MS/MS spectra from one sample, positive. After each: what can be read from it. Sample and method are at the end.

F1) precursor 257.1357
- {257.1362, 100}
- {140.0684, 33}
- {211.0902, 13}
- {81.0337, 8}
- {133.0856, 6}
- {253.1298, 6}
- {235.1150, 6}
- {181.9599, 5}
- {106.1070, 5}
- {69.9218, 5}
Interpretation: Unassigned. Elutes at 198 s.

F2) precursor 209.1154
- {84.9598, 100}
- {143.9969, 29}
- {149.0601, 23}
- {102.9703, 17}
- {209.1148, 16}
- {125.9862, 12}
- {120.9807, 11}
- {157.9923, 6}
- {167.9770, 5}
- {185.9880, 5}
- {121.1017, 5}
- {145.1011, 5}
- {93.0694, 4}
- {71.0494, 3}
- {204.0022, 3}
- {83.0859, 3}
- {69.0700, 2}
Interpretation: No confident match or formula. Elutes at 221 s.

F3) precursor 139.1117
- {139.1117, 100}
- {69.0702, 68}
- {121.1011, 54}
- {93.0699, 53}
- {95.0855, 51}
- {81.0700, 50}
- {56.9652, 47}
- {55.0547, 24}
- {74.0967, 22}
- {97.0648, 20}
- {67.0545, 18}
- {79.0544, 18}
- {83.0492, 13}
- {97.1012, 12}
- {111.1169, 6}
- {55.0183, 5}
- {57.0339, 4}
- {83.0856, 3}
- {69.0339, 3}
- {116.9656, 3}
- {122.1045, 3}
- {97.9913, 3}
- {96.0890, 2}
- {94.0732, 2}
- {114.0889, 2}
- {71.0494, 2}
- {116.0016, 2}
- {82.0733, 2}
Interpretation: The ion is C9H15O+. Confidence 1.00. Elutes at 197 s.

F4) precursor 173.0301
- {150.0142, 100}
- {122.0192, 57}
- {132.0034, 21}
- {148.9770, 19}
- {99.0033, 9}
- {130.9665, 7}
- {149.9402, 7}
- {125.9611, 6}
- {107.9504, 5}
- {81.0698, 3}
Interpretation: No annotation. Elutes at 215 s.

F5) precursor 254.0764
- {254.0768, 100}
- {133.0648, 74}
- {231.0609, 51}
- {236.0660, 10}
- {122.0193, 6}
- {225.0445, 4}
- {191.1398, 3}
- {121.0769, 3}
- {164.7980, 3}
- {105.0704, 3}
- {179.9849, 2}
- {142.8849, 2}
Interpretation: No confident match or formula. Elutes at 248 s.

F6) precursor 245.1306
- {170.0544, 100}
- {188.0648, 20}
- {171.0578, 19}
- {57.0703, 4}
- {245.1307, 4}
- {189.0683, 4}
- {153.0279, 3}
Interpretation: No annotation. Elutes at 195 s.

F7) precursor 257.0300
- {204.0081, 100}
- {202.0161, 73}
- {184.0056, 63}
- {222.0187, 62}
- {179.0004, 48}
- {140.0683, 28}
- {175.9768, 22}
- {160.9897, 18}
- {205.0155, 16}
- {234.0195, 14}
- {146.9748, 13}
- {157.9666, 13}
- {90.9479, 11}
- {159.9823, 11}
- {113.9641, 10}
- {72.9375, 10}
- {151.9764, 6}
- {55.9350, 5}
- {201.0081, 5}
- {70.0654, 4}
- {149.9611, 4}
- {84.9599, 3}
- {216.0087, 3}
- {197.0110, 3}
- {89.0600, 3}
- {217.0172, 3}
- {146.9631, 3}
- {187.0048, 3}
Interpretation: No annotation. Elutes at 67 s.

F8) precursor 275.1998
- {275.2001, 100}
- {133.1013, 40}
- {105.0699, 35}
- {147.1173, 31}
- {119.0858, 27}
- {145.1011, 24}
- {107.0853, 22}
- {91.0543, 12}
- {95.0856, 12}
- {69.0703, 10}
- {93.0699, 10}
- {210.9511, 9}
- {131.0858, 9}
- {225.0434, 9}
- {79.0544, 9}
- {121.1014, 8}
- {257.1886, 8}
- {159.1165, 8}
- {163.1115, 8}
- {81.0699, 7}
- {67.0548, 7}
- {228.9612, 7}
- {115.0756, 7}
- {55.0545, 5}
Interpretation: The ion is C18H27O2+. Confidence 1.00. Elutes at 251 s.

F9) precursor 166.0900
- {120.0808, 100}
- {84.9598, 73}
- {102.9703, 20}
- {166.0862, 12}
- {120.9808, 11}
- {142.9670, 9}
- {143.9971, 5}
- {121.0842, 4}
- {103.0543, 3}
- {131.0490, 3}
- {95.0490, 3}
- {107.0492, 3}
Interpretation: Unassigned. Elutes at 57 s.

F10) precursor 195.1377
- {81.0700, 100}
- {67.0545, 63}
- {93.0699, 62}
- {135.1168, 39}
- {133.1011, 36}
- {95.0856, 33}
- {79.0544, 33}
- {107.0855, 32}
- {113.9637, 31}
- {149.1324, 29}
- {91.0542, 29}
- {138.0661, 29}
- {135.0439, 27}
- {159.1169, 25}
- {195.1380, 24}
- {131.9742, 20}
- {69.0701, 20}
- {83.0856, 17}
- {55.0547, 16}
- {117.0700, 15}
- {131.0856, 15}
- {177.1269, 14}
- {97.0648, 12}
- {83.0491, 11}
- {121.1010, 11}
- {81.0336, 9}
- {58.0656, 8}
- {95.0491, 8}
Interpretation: The ion is C12H19O2+. Confidence 1.00. Elutes at 263 s.

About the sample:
Organism: Homo sapiens
Mass spectrometer: Q Exactive
Preparation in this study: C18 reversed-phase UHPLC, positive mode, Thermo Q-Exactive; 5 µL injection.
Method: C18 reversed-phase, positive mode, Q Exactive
Time: 12:00
Data set: SEED - - part 1 Jan 2018
Tags: SEED, Human
